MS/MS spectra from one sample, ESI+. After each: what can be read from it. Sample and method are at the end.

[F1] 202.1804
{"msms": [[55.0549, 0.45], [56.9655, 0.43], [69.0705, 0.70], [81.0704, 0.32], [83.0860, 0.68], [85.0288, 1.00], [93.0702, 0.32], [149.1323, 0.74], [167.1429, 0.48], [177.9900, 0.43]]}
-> The ion is C11H24NO2+. RT = 2.4 min.
Peaks:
- m/z 55.0549 C4H7+
- m/z 69.0705 C5H9+
- m/z 81.0704 C6H9+
- m/z 83.0860 C6H11+
- m/z 85.0288 C4H5O2+
- m/z 93.0702 C7H9+
- m/z 149.1323 C11H17+
- m/z 167.1429 C11H19O+

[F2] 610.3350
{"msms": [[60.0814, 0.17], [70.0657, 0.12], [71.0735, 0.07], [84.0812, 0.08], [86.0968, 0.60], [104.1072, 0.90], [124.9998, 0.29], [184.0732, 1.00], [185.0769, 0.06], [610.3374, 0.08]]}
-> C28H53NO11P+; most likely C28H52NO11P as [M+H]+. No structure assigned. RT = 2.4 min.
Peaks:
- m/z 60.0814 C3H10N+
- m/z 70.0657 C4H8N+
- m/z 84.0812 C5H10N+
- m/z 86.0968 C5H12N+
- m/z 104.1072 C5H14NO+
- m/z 124.9998 C2H6O4P+
- m/z 184.0732 C5H15NO4P+
- m/z 610.3374 C28H53NO11P+ (precursor)
Chance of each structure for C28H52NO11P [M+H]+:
- 0.20 CCCCCC(O)C=CC1OC(O)CC(O)C1CC=CCCCC(=O)OC(CO)COP(=O)([O-])OCC[N+](C)(C)C (in silico)
- 0.80 not listed

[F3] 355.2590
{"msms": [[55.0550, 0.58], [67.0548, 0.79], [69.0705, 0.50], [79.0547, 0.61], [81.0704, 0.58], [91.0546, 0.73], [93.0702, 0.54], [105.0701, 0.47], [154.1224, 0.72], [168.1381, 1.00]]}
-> Tentative composition C19H35N2O4+. RT = 2.4 min.
Peaks:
- m/z 55.0550 C4H7+
- m/z 67.0548 C5H7+
- m/z 69.0705 C5H9+
- m/z 79.0547 C6H7+
- m/z 81.0704 C6H9+
- m/z 91.0546 C7H7+
- m/z 93.0702 C7H9+
- m/z 105.0701 C8H9+
- m/z 154.1224 C9H16NO+
- m/z 168.1381 C10H18NO+

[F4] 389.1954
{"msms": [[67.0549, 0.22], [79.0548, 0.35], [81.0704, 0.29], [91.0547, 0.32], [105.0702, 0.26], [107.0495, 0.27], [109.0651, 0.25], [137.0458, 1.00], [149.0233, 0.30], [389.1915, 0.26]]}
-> The ion is C22H29O6+. RT = 2.4 min.
Peaks:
- m/z 67.0549 C5H7+
- m/z 79.0548 C6H7+
- m/z 81.0704 C6H9+
- m/z 91.0547 C7H7+
- m/z 105.0702 C8H9+
- m/z 107.0495 C7H7O+
- m/z 109.0651 C7H9O+
- m/z 137.0458 C4H9O5+
- m/z 149.0233 C8H5O3+

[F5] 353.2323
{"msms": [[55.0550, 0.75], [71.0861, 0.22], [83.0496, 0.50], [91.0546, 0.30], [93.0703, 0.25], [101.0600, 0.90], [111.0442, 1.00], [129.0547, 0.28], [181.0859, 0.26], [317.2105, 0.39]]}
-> The ion is C20H33O5+. RT = 2.4 min.
Peaks:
- m/z 55.0550 C4H7+
- m/z 71.0861 C5H11+
- m/z 83.0496 C5H7O+
- m/z 91.0546 C7H7+
- m/z 93.0703 C7H9+
- m/z 101.0600 C5H9O2+
- m/z 111.0442 C6H7O2+
- m/z 129.0547 C6H9O3+
- m/z 181.0859 C10H13O3+
- m/z 317.2105 C20H29O3+

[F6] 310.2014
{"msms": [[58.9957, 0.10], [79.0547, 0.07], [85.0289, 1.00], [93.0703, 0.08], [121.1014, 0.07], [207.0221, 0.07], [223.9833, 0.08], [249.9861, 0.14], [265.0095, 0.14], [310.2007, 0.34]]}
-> acylcarnitine; CAR 10:3; C17H27NO4; [M+H]+. RT = 2.4 min.
Peaks:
- m/z 79.0547 C6H7+
- m/z 85.0289 C4H5O2+
- m/z 93.0703 C7H9+
- m/z 121.1014 C9H13+
- m/z 310.2007 C17H28NO4+ (precursor)

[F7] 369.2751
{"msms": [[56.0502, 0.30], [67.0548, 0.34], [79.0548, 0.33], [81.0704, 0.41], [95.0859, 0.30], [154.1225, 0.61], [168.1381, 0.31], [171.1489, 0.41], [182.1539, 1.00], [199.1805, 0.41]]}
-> Best formula C20H36N2O4 as [M+H]+; not identified further. RT = 2.5 min.
Peaks:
- m/z 56.0502 C3H6N+
- m/z 67.0548 C5H7+
- m/z 79.0548 C6H7+
- m/z 81.0704 C6H9+
- m/z 95.0859 C7H11+
- m/z 154.1225 C9H16NO+
- m/z 168.1381 C10H18NO+
- m/z 171.1489 C9H19N2O+
- m/z 182.1539 C11H20NO+
- m/z 199.1805 C11H23N2O+

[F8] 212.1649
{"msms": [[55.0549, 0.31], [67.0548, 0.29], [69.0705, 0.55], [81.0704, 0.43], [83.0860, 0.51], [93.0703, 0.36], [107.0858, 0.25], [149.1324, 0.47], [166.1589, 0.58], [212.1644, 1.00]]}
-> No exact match. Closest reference: Dodecanedioic acid, O=C(O)CCCCCCCCCCC(=O)O ([M+H-H2O]+ 213.1485), shifted by -0.9840 (+HN -O). Ion formula C12H22NO2+. Probably O replaced by NH (such as acid to amide); the site is not known. The scaffold is a hypothesis. RT = 2.5 min.
Peaks:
- m/z 55.0549 C4H7+
- m/z 67.0548 C5H7+
- m/z 69.0705 C5H9+
- m/z 81.0704 C6H9+
- m/z 83.0860 C6H11+
- m/z 93.0703 C7H9+
- m/z 107.0858 C8H11+
- m/z 149.1324 C11H17+
- m/z 166.1589 C11H20N+
- m/z 212.1644 C12H22NO2+ (precursor)

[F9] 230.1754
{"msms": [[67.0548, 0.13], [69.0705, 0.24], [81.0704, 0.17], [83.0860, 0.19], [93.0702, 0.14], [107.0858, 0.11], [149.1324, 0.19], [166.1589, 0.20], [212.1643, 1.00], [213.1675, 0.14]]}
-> C12H24NO3+; most likely C12H23NO3 as [M+H]+. No structure assigned. RT = 2.5 min.
Peaks:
- m/z 67.0548 C5H7+
- m/z 69.0705 C5H9+
- m/z 81.0704 C6H9+
- m/z 83.0860 C6H11+
- m/z 93.0702 C7H9+
- m/z 107.0858 C8H11+
- m/z 149.1324 C11H17+
- m/z 166.1589 C11H20N+
- m/z 212.1643 C12H22NO2+

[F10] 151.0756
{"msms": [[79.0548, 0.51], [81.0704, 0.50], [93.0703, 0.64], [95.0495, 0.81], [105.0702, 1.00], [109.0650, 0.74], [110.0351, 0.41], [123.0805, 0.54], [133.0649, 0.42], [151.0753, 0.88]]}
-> The ion is C9H11O2+. RT = 2.5 min.
Peaks:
- m/z 79.0548 C6H7+
- m/z 81.0704 C6H9+
- m/z 93.0703 C7H9+
- m/z 95.0495 C6H7O+
- m/z 105.0702 C8H9+
- m/z 109.0650 C7H9O+
- m/z 123.0805 C8H11O+
- m/z 133.0649 C9H9O+
- m/z 151.0753 C9H11O2+ (precursor)

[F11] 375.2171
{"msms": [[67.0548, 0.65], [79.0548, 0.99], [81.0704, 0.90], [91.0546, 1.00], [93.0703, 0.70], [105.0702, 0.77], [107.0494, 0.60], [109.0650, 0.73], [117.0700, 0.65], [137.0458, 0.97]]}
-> The ion is C22H31O5+. RT = 2.5 min.
Peaks:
- m/z 67.0548 C5H7+
- m/z 79.0548 C6H7+
- m/z 81.0704 C6H9+
- m/z 91.0546 C7H7+
- m/z 93.0703 C7H9+
- m/z 105.0702 C8H9+
- m/z 107.0494 C7H7O+
- m/z 109.0650 C7H9O+
- m/z 117.0700 C9H9+
- m/z 137.0458 C4H9O5+

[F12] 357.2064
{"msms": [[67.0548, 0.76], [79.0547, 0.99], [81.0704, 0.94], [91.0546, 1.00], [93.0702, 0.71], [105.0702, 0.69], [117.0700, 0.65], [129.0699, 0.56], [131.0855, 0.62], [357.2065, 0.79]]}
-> The ion is C22H29O4+. RT = 2.5 min.
Peaks:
- m/z 67.0548 C5H7+
- m/z 79.0547 C6H7+
- m/z 81.0704 C6H9+
- m/z 91.0546 C7H7+
- m/z 93.0702 C7H9+
- m/z 105.0702 C8H9+
- m/z 117.0700 C9H9+
- m/z 129.0699 C10H9+
- m/z 131.0855 C10H11+
- m/z 357.2065 C22H29O4+ (precursor)

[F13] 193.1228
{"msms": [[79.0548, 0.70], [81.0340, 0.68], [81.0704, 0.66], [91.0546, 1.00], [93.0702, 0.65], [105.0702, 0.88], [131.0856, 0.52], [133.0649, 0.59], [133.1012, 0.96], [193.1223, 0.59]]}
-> The ion is C12H17O2+. RT = 2.5 min.
Peaks:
- m/z 79.0548 C6H7+
- m/z 81.0340 C5H5O+
- m/z 81.0704 C6H9+
- m/z 91.0546 C7H7+
- m/z 93.0702 C7H9+
- m/z 105.0702 C8H9+
- m/z 131.0856 C10H11+
- m/z 133.0649 C9H9O+
- m/z 133.1012 C10H13+
- m/z 193.1223 C12H17O2+ (precursor)

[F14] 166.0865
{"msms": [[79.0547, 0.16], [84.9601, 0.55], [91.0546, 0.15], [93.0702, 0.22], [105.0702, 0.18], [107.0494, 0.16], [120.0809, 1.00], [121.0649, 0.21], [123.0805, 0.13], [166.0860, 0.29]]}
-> C9H12NO2+; most likely C9H11NO2 as [M+H]+. No structure assigned. RT = 2.5 min.
Peaks:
- m/z 79.0547 C6H7+
- m/z 91.0546 C7H7+
- m/z 93.0702 C7H9+
- m/z 105.0702 C8H9+
- m/z 107.0494 C7H7O+
- m/z 120.0809 C8H10N+
- m/z 121.0649 C8H9O+
- m/z 123.0805 C8H11O+
- m/z 166.0860 C9H12NO2+ (precursor)
Chance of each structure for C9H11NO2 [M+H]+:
- 0.48 Phenylalanine, NC(Cc1ccccc1)C(=O)O
- 0.52 not listed

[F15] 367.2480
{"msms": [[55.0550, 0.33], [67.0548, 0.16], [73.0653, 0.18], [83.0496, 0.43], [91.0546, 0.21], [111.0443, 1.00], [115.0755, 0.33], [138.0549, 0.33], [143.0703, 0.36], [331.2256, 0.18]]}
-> The ion is C21H35O5+. RT = 2.6 min.
Peaks:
- m/z 55.0550 C4H7+
- m/z 67.0548 C5H7+
- m/z 73.0653 C4H9O+
- m/z 83.0496 C5H7O+
- m/z 91.0546 C7H7+
- m/z 111.0443 C6H7O2+
- m/z 115.0755 C6H11O2+
- m/z 143.0703 C7H11O3+

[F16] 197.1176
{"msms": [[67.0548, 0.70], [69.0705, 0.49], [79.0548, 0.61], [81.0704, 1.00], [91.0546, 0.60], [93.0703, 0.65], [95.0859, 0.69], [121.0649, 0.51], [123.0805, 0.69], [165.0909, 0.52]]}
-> C11H17O3+; most likely C11H16O3 as [M+H]+. No structure assigned. RT = 2.6 min.
Peaks:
- m/z 67.0548 C5H7+
- m/z 69.0705 C5H9+
- m/z 79.0548 C6H7+
- m/z 81.0704 C6H9+
- m/z 91.0546 C7H7+
- m/z 93.0703 C7H9+
- m/z 95.0859 C7H11+
- m/z 121.0649 C8H9O+
- m/z 123.0805 C8H11O+
- m/z 165.0909 C10H13O2+

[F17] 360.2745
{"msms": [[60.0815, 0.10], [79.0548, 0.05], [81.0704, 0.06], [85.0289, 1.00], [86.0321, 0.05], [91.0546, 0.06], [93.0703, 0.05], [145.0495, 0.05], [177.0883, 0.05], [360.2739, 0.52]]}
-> Level 3: CAR 12:0;O | C19H37NO5 | [M+H]+. Only the carbons, unsaturation and extra oxygens of the chain are known. RT = 2.6 min.
Peaks:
- m/z 60.0815 C3H10N+
- m/z 79.0548 C6H7+
- m/z 81.0704 C6H9+
- m/z 85.0289 C4H5O2+
- m/z 91.0546 C7H7+
- m/z 93.0703 C7H9+
- m/z 145.0495 C6H9O4+
- m/z 360.2739 C19H38NO5+ (precursor)

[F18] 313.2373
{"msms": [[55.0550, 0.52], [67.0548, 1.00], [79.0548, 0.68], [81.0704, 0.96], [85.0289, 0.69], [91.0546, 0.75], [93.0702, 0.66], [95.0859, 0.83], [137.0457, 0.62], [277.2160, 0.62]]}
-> The ion is C18H33O4+. RT = 2.6 min.
Peaks:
- m/z 55.0550 C4H7+
- m/z 67.0548 C5H7+
- m/z 79.0548 C6H7+
- m/z 81.0704 C6H9+
- m/z 85.0289 C4H5O2+
- m/z 91.0546 C7H7+
- m/z 93.0702 C7H9+
- m/z 95.0859 C7H11+
- m/z 277.2160 C18H29O2+

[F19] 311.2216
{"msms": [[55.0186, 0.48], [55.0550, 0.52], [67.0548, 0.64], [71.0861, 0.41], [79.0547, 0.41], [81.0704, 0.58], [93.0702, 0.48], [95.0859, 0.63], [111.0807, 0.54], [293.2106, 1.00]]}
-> The ion is C18H31O4+. RT = 2.6 min.
Peaks:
- m/z 55.0186 C3H3O+
- m/z 55.0550 C4H7+
- m/z 67.0548 C5H7+
- m/z 71.0861 C5H11+
- m/z 79.0547 C6H7+
- m/z 81.0704 C6H9+
- m/z 93.0702 C7H9+
- m/z 95.0859 C7H11+
- m/z 111.0807 C7H11O+
- m/z 293.2106 C18H29O3+

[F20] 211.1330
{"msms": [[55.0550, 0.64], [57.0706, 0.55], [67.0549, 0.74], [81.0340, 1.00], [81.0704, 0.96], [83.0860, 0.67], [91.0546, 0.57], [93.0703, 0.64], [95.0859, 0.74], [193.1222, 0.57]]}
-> The ion is C12H19O3+. RT = 2.6 min.
Peaks:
- m/z 55.0550 C4H7+
- m/z 57.0706 C4H9+
- m/z 67.0549 C5H7+
- m/z 81.0340 C5H5O+
- m/z 81.0704 C6H9+
- m/z 83.0860 C6H11+
- m/z 91.0546 C7H7+
- m/z 93.0703 C7H9+
- m/z 95.0859 C7H11+
- m/z 193.1222 C12H17O2+

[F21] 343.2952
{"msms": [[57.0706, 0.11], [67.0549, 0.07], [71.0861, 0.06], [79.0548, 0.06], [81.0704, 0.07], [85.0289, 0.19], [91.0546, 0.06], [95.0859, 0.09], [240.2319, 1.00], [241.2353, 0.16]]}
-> [M+H]+ of C19H38N2O3. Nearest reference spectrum Lauramidopropyl betaine, CCCCCCCCCCCC(=O)NCCC[N+](C)(C)CC(=O)[O-]; the fit is partial, so an isomer is as likely. Chain, branch and double-bond positions are not determined. RT = 2.6 min.
Peaks:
- m/z 57.0706 C4H9+
- m/z 67.0549 C5H7+
- m/z 71.0861 C5H11+
- m/z 81.0704 C6H9+
- m/z 95.0859 C7H11+
- m/z 240.2319 C15H30NO+

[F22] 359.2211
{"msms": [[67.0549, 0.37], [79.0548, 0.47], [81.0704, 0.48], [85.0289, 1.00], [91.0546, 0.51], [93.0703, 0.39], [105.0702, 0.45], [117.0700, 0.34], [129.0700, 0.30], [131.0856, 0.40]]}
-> The ion is C22H31O4+. RT = 2.7 min.
Peaks:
- m/z 67.0549 C5H7+
- m/z 79.0548 C6H7+
- m/z 81.0704 C6H9+
- m/z 85.0289 C4H5O2+
- m/z 91.0546 C7H7+
- m/z 93.0703 C7H9+
- m/z 105.0702 C8H9+
- m/z 117.0700 C9H9+
- m/z 129.0700 C10H9+
- m/z 131.0856 C10H11+

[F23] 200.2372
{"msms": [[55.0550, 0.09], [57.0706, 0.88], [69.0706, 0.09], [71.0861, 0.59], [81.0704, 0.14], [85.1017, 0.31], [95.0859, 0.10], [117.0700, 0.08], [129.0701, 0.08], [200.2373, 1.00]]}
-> The ion is C13H30N+. RT = 2.7 min.
Peaks:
- m/z 55.0550 C4H7+
- m/z 57.0706 C4H9+
- m/z 69.0706 C5H9+
- m/z 71.0861 C5H11+
- m/z 85.1017 C6H13+
- m/z 200.2373 C13H30N+ (precursor)

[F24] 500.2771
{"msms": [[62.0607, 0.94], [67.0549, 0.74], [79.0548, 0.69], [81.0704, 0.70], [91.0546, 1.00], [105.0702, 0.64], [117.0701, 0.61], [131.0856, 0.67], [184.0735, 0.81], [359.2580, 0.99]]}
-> The ion is C25H43NO7P+. RT = 2.7 min.
Peaks:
- m/z 62.0607 C2H8NO+
- m/z 67.0549 C5H7+
- m/z 79.0548 C6H7+
- m/z 81.0704 C6H9+
- m/z 91.0546 C7H7+
- m/z 105.0702 C8H9+
- m/z 117.0701 C9H9+
- m/z 131.0856 C10H11+
- m/z 184.0735 C5H15NO4P+
- m/z 359.2580 C23H35O3+

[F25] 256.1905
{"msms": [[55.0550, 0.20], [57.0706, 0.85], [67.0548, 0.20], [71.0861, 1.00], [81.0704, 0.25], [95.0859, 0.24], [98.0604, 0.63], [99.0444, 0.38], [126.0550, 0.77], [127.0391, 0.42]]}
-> The ion is C14H26NO3+. RT = 2.8 min.
Peaks:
- m/z 55.0550 C4H7+
- m/z 57.0706 C4H9+
- m/z 67.0548 C5H7+
- m/z 71.0861 C5H11+
- m/z 81.0704 C6H9+
- m/z 95.0859 C7H11+
- m/z 98.0604 C5H8NO+
- m/z 99.0444 C5H7O2+
- m/z 126.0550 C6H8NO2+
- m/z 127.0391 C6H7O3+

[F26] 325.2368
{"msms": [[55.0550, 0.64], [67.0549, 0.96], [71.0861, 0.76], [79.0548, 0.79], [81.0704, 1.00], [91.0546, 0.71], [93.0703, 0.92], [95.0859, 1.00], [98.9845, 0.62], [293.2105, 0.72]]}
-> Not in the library, but it fragments like Oxandrolone (CC12COC(=O)CC1CCC1C2CCC2(C)C1CCC2(C)O) offset by +18.0106 = +H2O. That gives C19H33O4+. The formula is firmer than the structure. RT = 2.8 min.
Peaks:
- m/z 55.0550 C4H7+
- m/z 67.0549 C5H7+
- m/z 79.0548 C6H7+
- m/z 81.0704 C6H9+
- m/z 91.0546 C7H7+
- m/z 93.0703 C7H9+
- m/z 95.0859 C7H11+

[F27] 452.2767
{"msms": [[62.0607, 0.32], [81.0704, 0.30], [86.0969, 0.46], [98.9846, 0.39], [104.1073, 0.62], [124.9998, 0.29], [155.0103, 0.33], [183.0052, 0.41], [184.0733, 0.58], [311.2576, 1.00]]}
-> The ion is C21H43NO7P+. Likely class: Glycerophospholipids. RT = 2.8 min.
Peaks:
- m/z 62.0607 C2H8NO+
- m/z 81.0704 C6H9+
- m/z 86.0969 C5H12N+
- m/z 98.9846 H4O4P+
- m/z 104.1073 C5H14NO+
- m/z 124.9998 C2H6O4P+
- m/z 155.0103 C3H8O5P+
- m/z 183.0052 C4H8O6P+
- m/z 184.0733 C5H15NO4P+
- m/z 311.2576 C19H35O3+

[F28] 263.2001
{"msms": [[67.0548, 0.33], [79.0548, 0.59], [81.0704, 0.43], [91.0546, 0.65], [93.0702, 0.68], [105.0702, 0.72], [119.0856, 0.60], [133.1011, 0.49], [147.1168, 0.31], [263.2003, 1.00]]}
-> The ion is C17H27O2+. RT = 2.8 min.
Peaks:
- m/z 67.0548 C5H7+
- m/z 79.0548 C6H7+
- m/z 81.0704 C6H9+
- m/z 91.0546 C7H7+
- m/z 93.0702 C7H9+
- m/z 105.0702 C8H9+
- m/z 119.0856 C9H11+
- m/z 133.1011 C10H13+
- m/z 147.1168 C11H15+
- m/z 263.2003 C17H27O2+ (precursor)

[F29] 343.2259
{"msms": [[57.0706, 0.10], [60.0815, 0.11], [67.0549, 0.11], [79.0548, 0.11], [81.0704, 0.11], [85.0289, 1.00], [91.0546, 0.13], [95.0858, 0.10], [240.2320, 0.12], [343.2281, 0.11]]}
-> The ion is C22H31O3+. RT = 2.8 min.
Peaks:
- m/z 57.0706 C4H9+
- m/z 67.0549 C5H7+
- m/z 79.0548 C6H7+
- m/z 81.0704 C6H9+
- m/z 85.0289 C4H5O2+
- m/z 91.0546 C7H7+
- m/z 95.0858 C7H11+
- m/z 343.2281 C22H31O3+ (precursor)

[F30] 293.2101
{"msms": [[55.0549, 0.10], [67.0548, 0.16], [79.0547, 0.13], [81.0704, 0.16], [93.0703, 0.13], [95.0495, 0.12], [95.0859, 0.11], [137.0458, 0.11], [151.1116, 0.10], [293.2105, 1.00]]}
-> The ion is C18H29O3+. RT = 2.9 min.
Peaks:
- m/z 55.0549 C4H7+
- m/z 67.0548 C5H7+
- m/z 79.0547 C6H7+
- m/z 81.0704 C6H9+
- m/z 93.0703 C7H9+
- m/z 95.0495 C6H7O+
- m/z 95.0859 C7H11+
- m/z 151.1116 C10H15O+
- m/z 293.2105 C18H29O3+ (precursor)

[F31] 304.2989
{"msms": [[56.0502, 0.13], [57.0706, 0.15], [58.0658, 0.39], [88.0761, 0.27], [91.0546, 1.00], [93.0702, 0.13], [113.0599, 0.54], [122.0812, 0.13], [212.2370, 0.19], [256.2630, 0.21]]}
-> The ion is C21H38N+. RT = 2.9 min.
Peaks:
- m/z 56.0502 C3H6N+
- m/z 57.0706 C4H9+
- m/z 58.0658 C3H8N+
- m/z 91.0546 C7H7+
- m/z 93.0702 C7H9+
- m/z 212.2370 C14H30N+

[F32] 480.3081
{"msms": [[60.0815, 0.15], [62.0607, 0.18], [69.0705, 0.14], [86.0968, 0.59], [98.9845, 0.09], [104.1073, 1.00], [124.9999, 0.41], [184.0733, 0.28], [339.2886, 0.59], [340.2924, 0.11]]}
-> The ion is C23H47NO7P+. RT = 2.9 min.
Peaks:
- m/z 60.0815 C3H10N+
- m/z 62.0607 C2H8NO+
- m/z 69.0705 C5H9+
- m/z 86.0968 C5H12N+
- m/z 98.9845 H4O4P+
- m/z 104.1073 C5H14NO+
- m/z 124.9999 C2H6O4P+
- m/z 184.0733 C5H15NO4P+

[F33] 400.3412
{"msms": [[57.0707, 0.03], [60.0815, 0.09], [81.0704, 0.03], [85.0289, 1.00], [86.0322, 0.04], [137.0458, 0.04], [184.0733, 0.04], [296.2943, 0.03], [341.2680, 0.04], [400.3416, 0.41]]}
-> The ion is C23H46NO4+. RT = 2.9 min.
Peaks:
- m/z 60.0815 C3H10N+
- m/z 85.0289 C4H5O2+
- m/z 400.3416 C23H46NO4+ (precursor)

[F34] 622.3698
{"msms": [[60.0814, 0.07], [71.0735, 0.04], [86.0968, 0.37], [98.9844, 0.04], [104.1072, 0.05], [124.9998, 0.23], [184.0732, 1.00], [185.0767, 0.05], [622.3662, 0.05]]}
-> The ion is C30H57NO10P+. Likely class: Glycerophospholipids. RT = 2.9 min.
Peaks:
- m/z 60.0814 C3H10N+
- m/z 86.0968 C5H12N+
- m/z 104.1072 C5H14NO+
- m/z 124.9998 C2H6O4P+
- m/z 184.0732 C5H15NO4P+
- m/z 622.3662 C30H57NO10P+ (precursor)

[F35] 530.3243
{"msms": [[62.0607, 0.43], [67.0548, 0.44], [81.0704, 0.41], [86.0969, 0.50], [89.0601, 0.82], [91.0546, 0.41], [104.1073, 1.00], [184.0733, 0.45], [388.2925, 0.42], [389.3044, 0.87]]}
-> The ion is C27H49NO7P+. RT = 2.9 min.
Peaks:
- m/z 62.0607 C2H8NO+
- m/z 67.0548 C5H7+
- m/z 81.0704 C6H9+
- m/z 86.0969 C5H12N+
- m/z 91.0546 C7H7+
- m/z 104.1073 C5H14NO+
- m/z 184.0733 C5H15NO4P+
- m/z 389.3044 C25H41O3+

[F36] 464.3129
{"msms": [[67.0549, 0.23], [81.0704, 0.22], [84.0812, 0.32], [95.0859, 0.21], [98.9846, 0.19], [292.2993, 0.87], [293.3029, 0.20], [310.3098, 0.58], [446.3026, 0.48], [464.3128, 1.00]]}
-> Lipid LPE O-18:2 (C23H46NO6P, [M+H]+); chains and positions are not fixed. RT = 2.9 min.
Peaks:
- m/z 67.0549 C5H7+
- m/z 81.0704 C6H9+
- m/z 84.0812 C5H10N+
- m/z 95.0859 C7H11+
- m/z 98.9846 H4O4P+
- m/z 292.2993 C20H38N+
- m/z 446.3026 C23H45NO5P+
- m/z 464.3128 C23H47NO6P+ (precursor)

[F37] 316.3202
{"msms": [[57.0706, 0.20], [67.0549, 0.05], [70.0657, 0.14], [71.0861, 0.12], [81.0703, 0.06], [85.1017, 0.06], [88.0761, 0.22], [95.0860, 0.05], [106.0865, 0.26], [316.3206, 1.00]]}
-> The ion is C19H42NO2+. RT = 2.9 min.
Peaks:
- m/z 57.0706 C4H9+
- m/z 67.0549 C5H7+
- m/z 71.0861 C5H11+
- m/z 81.0703 C6H9+
- m/z 85.1017 C6H13+
- m/z 95.0860 C7H11+
- m/z 316.3206 C19H42NO2+ (precursor)

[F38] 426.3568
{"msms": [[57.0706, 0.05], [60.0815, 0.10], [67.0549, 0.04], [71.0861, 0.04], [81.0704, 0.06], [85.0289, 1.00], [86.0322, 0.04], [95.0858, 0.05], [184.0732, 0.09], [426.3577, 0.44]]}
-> Fragments are those of a acylcarnitine. Mass fits CAR 18:1, C25H47NO4, as [M+H]+. RT = 2.9 min.
Peaks:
- m/z 57.0706 C4H9+
- m/z 60.0815 C3H10N+
- m/z 67.0549 C5H7+
- m/z 71.0861 C5H11+
- m/z 81.0704 C6H9+
- m/z 85.0289 C4H5O2+
- m/z 95.0858 C7H11+
- m/z 426.3577 C25H48NO4+ (precursor)

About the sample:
Species: Mus musculus
Mass spectrometer: Q Exactive
Study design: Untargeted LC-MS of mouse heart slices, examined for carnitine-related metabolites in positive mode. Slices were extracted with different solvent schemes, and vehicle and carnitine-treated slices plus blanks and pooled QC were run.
Latitude and longitude as deposited: 35.19 N, 97.44 W
Extract: methanol-water (1:1)
Material: heart slices
Treatment: vehicle
Method: C8 column, positive mode, Q Exactive
Dataset: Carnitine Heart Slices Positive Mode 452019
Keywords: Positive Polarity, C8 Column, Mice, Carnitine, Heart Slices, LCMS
